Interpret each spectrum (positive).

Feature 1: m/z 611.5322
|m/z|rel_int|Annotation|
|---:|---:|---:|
|70.065|285|C4H8N+|
|81.070|19||
|83.086|19||
|95.086|16||
|115.086|1000|C5H11N2O+|
|116.070|63|C5H10NO2+|
|133.097|39|C5H13N2O2+|
|141.065|21|C6H9N2O2+|
|159.076|29|C6H11N2O3+|
|237.220|16||
|305.294|17||
|333.288|99|C21H37N2O+|
|351.299|248|C21H39N2O2+|
|352.283|108|C21H38NO3+|
|357.310|46|C20H41N2O3+|
|369.309|126|C21H41N2O3+|
|387.319|24||
|611.535|16|C36H71N2O5+ (precursor)|
Annotation: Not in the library, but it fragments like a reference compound (CCCCCCCCCCCCCCC(=O)OC(CCCCCCC)CCCCCCC(=O)NC(CCCN)C(=O)O) offset by +14.0157 = +CH2. That gives C36H70N2O5 ([M+H]+). Most simply one more CH2 (methylated form or homolog), position undetermined. The formula is firmer than the structure. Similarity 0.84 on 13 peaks. RT = 24.4 min

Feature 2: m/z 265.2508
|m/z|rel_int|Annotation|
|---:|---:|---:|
|57.070|188|C4H9+|
|67.055|175|C5H7+|
|69.070|317|C5H9+|
|71.086|121|C5H11+|
|81.070|320|C6H9+|
|83.086|496|C6H11+|
|95.086|457|C7H11+|
|97.101|579|C7H13+|
|107.085|112|C8H11+|
|109.101|308|C8H13+|
|111.117|225|C8H15+|
|121.101|259|C9H13+|
|123.117|153|C9H15+|
|135.116|352|C10H15+|
|149.132|264|C11H17+|
|163.147|112|C12H19+|
|247.241|509|C18H31+|
|265.251|1000|C18H33O+ (precursor)|
Annotation: Ion formula C18H33O+; adduct and structure open. Likely class: Fatty Acyls. Estimated probability 1.00. RT = 25.0 min

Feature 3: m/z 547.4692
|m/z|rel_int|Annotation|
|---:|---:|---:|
|55.055|240|C4H7+|
|57.070|308|C4H9+|
|67.055|631|C5H7+|
|69.070|746|C5H9+|
|81.070|986|C6H9+|
|83.086|844|C6H11+|
|93.070|305|C7H9+|
|95.086|1000|C7H11+|
|97.101|737|C7H13+|
|107.085|286|C8H11+|
|109.101|483|C8H13+|
|111.117|192|C8H15+|
|121.101|693|C9H13+|
|123.117|456|C9H15+|
|135.116|609|C10H15+|
|137.132|193|C10H17+|
|149.132|246|C11H17+|
|547.470|280|C35H63O4+ (precursor)|
Annotation: Ion formula C35H63O4+; adduct and structure open. Estimated probability 0.99. RT = 24.4 min

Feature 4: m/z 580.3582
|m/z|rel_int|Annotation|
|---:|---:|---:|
|57.070|73|C4H9+|
|67.055|138|C5H7+|
|69.070|32||
|71.086|74|C5H11+|
|76.040|177|C2H6NO2+|
|81.070|148|C6H9+|
|83.086|126|C6H11+|
|95.086|116|C7H11+|
|97.101|145|C7H13+|
|109.101|428|C8H13+|
|111.117|70|C8H15+|
|115.086|138||
|123.117|82|C9H15+|
|155.106|92|C9H15O2+|
|173.117|178|C9H17O3+|
|184.072|128|C5H15NO4P+|
|229.144|49||
|439.340|1000|C26H47O5+|
Annotation: Ion formula C28H55NO9P+; adduct and structure open. Likely class: Glycerophospholipids. Estimated probability 1.00. RT = 24.5 min

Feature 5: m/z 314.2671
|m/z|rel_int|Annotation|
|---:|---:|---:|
|55.055|23||
|57.070|32||
|90.055|95|C3H8NO2+|
|109.101|69|C8H13+|
|114.127|1000|C7H16N+|
|132.101|27||
|142.158|664|C9H20N+|
|154.122|207|C9H16NO+|
|155.106|23||
|172.132|695|C9H18NO2+|
|173.117|92|C9H17O3+|
|182.154|197|C11H20NO+|
|200.164|689|C11H22NO2+|
|249.041|27||
|250.045|84||
|252.231|33||
|270.241|344|C16H32NO2+|
|314.271|105|C18H36NO3+ (precursor)|
Annotation: Best ion formula, uncertain: C18H36NO3+. Estimated probability 0.81. RT = 24.2 min

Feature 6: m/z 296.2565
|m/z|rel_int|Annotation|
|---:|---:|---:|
|57.034|7||
|57.070|11|C4H9+|
|59.050|261|C3H7O+|
|66.953|13||
|66.957|14||
|81.070|21|C6H9+|
|87.044|9||
|89.060|9||
|95.085|10||
|97.101|8||
|99.080|8||
|117.091|115|C6H13O2+|
|135.116|8||
|175.132|7||
|219.210|8||
|251.185|30||
|278.247|59|C18H32NO+|
|296.257|1000|C18H34NO2+ (precursor)|
Annotation: Ion formula C18H34NO2+; adduct and structure open. May be an in-source fragment. Estimated probability 1.00. RT = 24.2 min

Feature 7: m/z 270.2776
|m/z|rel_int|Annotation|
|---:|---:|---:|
|57.070|121|C4H9+|
|60.913|9||
|71.086|156|C5H11+|
|158.153|420|C9H20NO+|
|235.947|10||
|246.951|11||
|270.278|1000|C17H36NO+ (precursor)|
Annotation: Ion C17H36NO+, likely [M+H]+ of C17H35NO; structure open. Estimated probability 0.97. RT = 24.6 min.
Possible structures for C17H35NO [M+H]+ (probability): N,N-bis(2-ethylhexyl)formamide, CCCCC(CC)CN(C=O)CC(CC)CCCC (0.28); N,N-dioctylformamide, CCCCCCCCN(C=O)CCCCCCCC (0.06); N-octylnonanamide, CCCCCCCCNC(=O)CCCCCCCC (0.04); something else (0.62)

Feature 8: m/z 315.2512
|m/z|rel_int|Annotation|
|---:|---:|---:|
|57.070|17|C4H9+|
|67.055|19|C5H7+|
|69.070|37|C5H9+|
|81.070|103|C6H9+|
|95.085|37|C7H11+|
|97.065|36|C6H9O+|
|97.101|38|C7H13+|
|107.085|50|C8H11+|
|111.116|42|C8H15+|
|121.101|389|C9H13+|
|131.085|46|C10H11+|
|139.111|875|C9H15O+|
|149.095|120|C10H13O+|
|157.121|139|C9H17O2+|
|167.106|89|C10H15O2+|
|185.116|198|C10H17O3+|
|203.127|1000|C10H19O4+|
|259.189|62|C14H27O4+|
Annotation: [M+H]+, C18H34O4, CCCCOC(=O)CCCCCCCCC(=O)OCCCC, Dibutyl sebacate [level 2]. RT = 24.7 min

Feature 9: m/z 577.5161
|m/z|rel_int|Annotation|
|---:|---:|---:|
|55.055|258|C4H7+|
|57.070|729|C4H9+|
|67.055|426|C5H7+|
|69.070|615|C5H9+|
|71.086|570|C5H11+|
|81.070|784|C6H9+|
|83.086|634|C6H11+|
|85.101|460|C6H13+|
|93.070|88|C7H9+|
|95.086|1000|C7H11+|
|97.101|589|C7H13+|
|107.085|166|C8H11+|
|109.101|609|C8H13+|
|111.117|190|C8H15+|
|121.101|405|C9H13+|
|123.117|259|C9H15+|
|135.116|242|C10H15+|
|149.132|82|C11H17+|
Annotation: Best ion formula, uncertain: C37H69O4+. RT = 25.8 min

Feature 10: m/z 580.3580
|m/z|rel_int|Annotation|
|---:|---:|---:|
|57.070|67|C4H9+|
|67.055|116|C5H7+|
|69.070|51|C5H9+|
|71.086|62|C5H11+|
|74.097|57|C4H12N+|
|76.040|133|C2H6NO2+|
|81.070|115|C6H9+|
|83.086|57|C6H11+|
|95.086|132|C7H11+|
|97.101|115|C7H13+|
|109.101|402|C8H13+|
|111.117|81|C8H15+|
|123.117|66|C9H15+|
|137.132|65|C10H17+|
|155.106|112|C9H15O2+|
|173.116|212|C9H17O3+|
|184.073|72|C5H15NO4P+|
|439.340|1000|C26H47O5+|
Annotation: Ion formula C28H55NO9P+; adduct and structure open. Estimated probability 1.00. RT = 24.8 min

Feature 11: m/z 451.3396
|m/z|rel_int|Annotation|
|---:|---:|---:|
|55.055|29||
|57.070|33||
|67.055|114|C5H7+|
|69.070|136|C5H9+|
|81.070|166|C6H9+|
|83.086|135|C6H11+|
|93.070|33||
|95.086|1000|C7H11+|
|97.101|34||
|107.085|27||
|109.101|84|C8H13+|
|121.101|128|C9H13+|
|123.080|47|C8H11O+|
|135.116|83|C10H15+|
|141.090|83|C8H13O2+|
|159.101|99|C8H15O3+|
|415.321|43|C27H43O3+|
|451.341|117|C27H47O5+ (precursor)|
Annotation: Ion formula C27H47O5+; adduct and structure open. Estimated probability 0.96. RT = 24.1 min

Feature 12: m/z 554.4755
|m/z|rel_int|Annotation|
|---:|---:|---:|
|69.070|71|C5H9+|
|76.040|1000|C2H6NO2+|
|81.070|100|C6H9+|
|83.086|106|C6H11+|
|89.060|83||
|95.086|71|C7H11+|
|97.101|101|C7H13+|
|109.101|65|C8H13+|
|111.117|62|C8H15+|
|121.101|114|C9H13+|
|123.116|68|C9H15+|
|133.085|68||
|135.116|103|C10H15+|
|219.210|153|C16H27+|
|237.220|230|C16H29O+|
|312.252|341|C18H34NO3+|
|312.289|230|C19H38NO2+|
|330.264|51|C18H36NO4+|
Annotation: Ion formula C33H64NO5+; adduct and structure open. Estimated probability 1.00. RT = 25.0 min

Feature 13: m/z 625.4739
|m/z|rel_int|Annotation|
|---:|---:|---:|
|84.081|940|C5H10N+|
|106.050|78|C3H8NO3+|
|129.102|1000|C6H13N2O+|
|130.086|198|C6H12NO2+|
|145.060|156|C5H9N2O3+|
|147.112|226|C6H15N2O2+|
|223.205|65|C15H27O+|
|252.231|109|C16H30NO+|
|280.226|76|C17H30NO2+|
|308.293|93|C20H38NO+|
|320.293|56|C21H38NO+|
|347.303|65||
|365.314|160|C22H41N2O2+|
|366.298|52|C22H40NO3+|
|367.258|55|C20H35N2O4+|
|371.325|107||
|383.325|565|C22H43N2O3+|
|401.336|259|C22H45N2O4+|
Annotation: Ion C35H65N2O7+, likely [M+H]+ of C35H64N2O7; structure open. Estimated probability 0.94. RT = 25.3 min.
Possible structures for C35H64N2O7 [M+H]+ (probability): CC(C)CCCCCCCC=CCCC(=O)OC(CCCCCCCCCC(C)C)CC(=O)NCC(=O)NC(CO)C(=O)O (in silico) (0.06); CCCCCC=CCCCCCCCC(=O)OC(CCCCCCC)CCCCCCC(=O)NCC(=O)NC(CO)C(=O)O (0.04); CCCCC=CCCCCCCCC(=O)OC(CCCCCCCC)CCCCCCC(=O)NCC(=O)NC(CO)C(=O)O (0.04); something else (0.86)

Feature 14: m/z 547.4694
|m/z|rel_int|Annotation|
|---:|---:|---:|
|55.055|234|C4H7+|
|57.070|316|C4H9+|
|67.055|559|C5H7+|
|69.070|734|C5H9+|
|74.097|522||
|81.070|1000|C6H9+|
|83.086|699|C6H11+|
|93.070|311|C7H9+|
|95.086|896|C7H11+|
|97.101|714|C7H13+|
|107.085|271|C8H11+|
|109.101|389|C8H13+|
|121.101|802|C9H13+|
|123.117|305|C9H15+|
|135.116|571|C10H15+|
|184.073|236|C9H12O4+•|
|219.210|217|C16H27+|
|547.471|251|C35H63O4+ (precursor)|
Annotation: Ion C35H63O4+, likely [M+H-H2O]+ of C35H64O5; structure open. Estimated probability 0.94. RT = 26.6 min

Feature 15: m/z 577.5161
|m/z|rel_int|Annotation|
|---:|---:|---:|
|55.055|225|C4H7+|
|57.070|612|C4H9+|
|67.055|380|C5H7+|
|69.070|562|C5H9+|
|71.086|518|C5H11+|
|81.070|702|C6H9+|
|83.086|677|C6H11+|
|85.101|340|C6H13+|
|93.070|68|C7H9+|
|95.086|1000|C7H11+|
|97.101|481|C7H13+|
|109.101|549|C8H13+|
|111.117|184|C8H15+|
|121.101|289|C9H13+|
|123.116|208|C9H15+|
|135.116|197|C10H15+|
|149.132|67|C11H17+|
|521.315|62||
Annotation: Best ion formula, uncertain: C37H69O4+. RT = 24.0 min

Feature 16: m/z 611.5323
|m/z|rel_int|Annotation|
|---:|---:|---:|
|70.065|289|C4H8N+|
|81.070|16||
|83.086|20||
|95.086|18||
|97.101|19||
|115.086|1000|C5H11N2O+|
|116.070|69|C5H10NO2+|
|133.097|39|C5H13N2O2+|
|141.065|27|C6H9N2O2+|
|159.076|28|C6H11N2O3+|
|305.294|16||
|309.288|16||
|333.288|97|C21H37N2O+|
|351.299|228|C21H39N2O2+|
|352.283|107|C21H38NO3+|
|357.310|45|C20H41N2O3+|
|369.310|133|C21H41N2O3+|
|387.320|24||
Annotation: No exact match. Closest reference: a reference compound, CCCCCCCCCCCCCCC(=O)OC(CCCCCCC)CCCCCCC(=O)NC(CCCN)C(=O)O ([M+H]+ 597.5201), shifted by +14.0157 (+CH2). Formula C36H70N2O5, [M+H]+. Reads as one more CH2 (methylated form or homolog). The formula is firmer than the structure. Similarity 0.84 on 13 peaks. RT = 25.7 min

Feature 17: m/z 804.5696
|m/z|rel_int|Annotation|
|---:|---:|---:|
|56.050|60|C3H6N+|
|67.055|89|C5H7+|
|69.070|84|C5H9+|
|71.086|43|C5H11+|
|81.070|188|C6H9+|
|83.086|65|C6H11+|
|89.060|87||
|95.085|194|C7H11+|
|97.101|77|C7H13+|
|104.070|1000|C4H10NO2+|
|109.100|42|C8H13+|
|111.117|71|C8H15+|
|135.116|74||
|184.073|226|C5H15NO4P+|
|247.242|55|C18H31+|
|265.251|157||
|603.533|526|C39H71O4+|
|698.191|44||
Annotation: Ion C43H83NO10P+, likely [M+H]+ of C43H82NO10P; structure open. Estimated probability 0.91. RT = 24.1 min.
Possible structures (probability): CCCCCCCCC=CCCCCCCCC(=O)OCC(COP(=O)(O)OCC(N)(CO)CO)OC(=O)CCCCCCCC=CCCCCCCCC as [M+H]+ (0.30); CCCCCCCCC=CCCCCCCCC(=O)OCC(COP(=O)(O)OCC(C)C(=O)O)OC(=O)CCCCCCCC=CCCCCCCCC as [M+NH4]+ (0.05); something else (0.65)

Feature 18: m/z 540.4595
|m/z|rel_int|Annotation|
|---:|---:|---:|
|57.070|60|C4H9+|
|69.070|89|C5H9+|
|71.086|26||
|76.040|1000|C2H6NO2+|
|81.070|62|C6H9+|
|83.086|119|C6H11+|
|95.086|49|C7H11+|
|97.101|95|C7H13+|
|107.085|48|C8H11+|
|109.101|85|C8H13+|
|111.116|26||
|121.101|108|C9H13+|
|123.116|72|C9H15+|
|135.116|93|C10H15+|
|149.132|44|C11H17+|
|205.194|165|C15H25+|
|223.205|263|C15H27O+|
|298.236|370|C17H32NO3+|
Annotation: Ion formula C32H62NO5+; adduct and structure open. Likely class: Carboxylic acids and derivatives. Estimated probability 1.00. RT = 26.5 min

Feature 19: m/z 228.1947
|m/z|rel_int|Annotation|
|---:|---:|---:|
|67.055|168|C5H7+|
|69.070|208|C5H9+|
|81.070|304|C6H9+|
|83.086|489|C6H11+|
|95.086|1000|C7H11+|
|97.101|354|C7H13+|
|109.101|755|C8H13+|
|111.080|172|C7H11O+|
|116.951|155||
|119.086|162|C9H11+|
|119.975|380||
|133.101|220|C10H13+|
|145.954|185||
|147.116|164|C11H15+|
|151.148|140|C11H19+|
|163.964|613||
|175.147|918|C13H19+|
|193.158|416|C13H21O+|
Annotation: Ion formula C13H26NO2+; adduct and structure open. Estimated probability 0.99. RT = 26.3 min

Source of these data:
Species: Maribacter dokdonensis
Instrument: Q Exactive Plus
Preparation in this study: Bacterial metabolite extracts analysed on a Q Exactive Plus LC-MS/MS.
Setting: Wadden Sea isolate
Material: bacterial metabolite extract
Data set: microbeMASST submission MPI Bremen
Keywords: Bacteria, Metabolite extract
